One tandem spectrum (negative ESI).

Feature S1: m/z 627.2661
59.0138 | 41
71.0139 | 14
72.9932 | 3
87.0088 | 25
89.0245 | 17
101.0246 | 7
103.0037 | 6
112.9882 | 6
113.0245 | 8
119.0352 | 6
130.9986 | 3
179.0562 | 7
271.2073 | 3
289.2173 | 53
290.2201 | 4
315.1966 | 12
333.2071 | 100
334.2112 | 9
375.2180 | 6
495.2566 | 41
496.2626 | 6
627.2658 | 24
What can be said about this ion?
Likely formula C30H44O14 ([M-H]-, ion C30H43O14-). CE 27.5.
Assigned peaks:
m/z 627.2658 C30H43O14- precursor
m/z 375.2180 C22H31O5-
m/z 333.2071 C20H29O4-
m/z 315.1966 C20H27O3-
m/z 289.2173 C19H29O2-
m/z 179.0562 C6H11O6-
m/z 119.0352 C4H7O4-
m/z 113.0245 C5H5O3-
m/z 112.9882 C4HO4-
m/z 103.0037 C3H3O4-
m/z 101.0246 C4H5O3-
m/z 89.0245 C3H5O3-
m/z 87.0088 C3H3O3-
m/z 71.0139 C3H3O2-
m/z 59.0138 C2H3O2-

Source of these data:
Study organism: Pterocarpus macrocarpus
Mass spectrometer: Q Exactive
Study: Reference metabolome of Pterocarpus macrocarpus, several tissues, redundant spectra removed
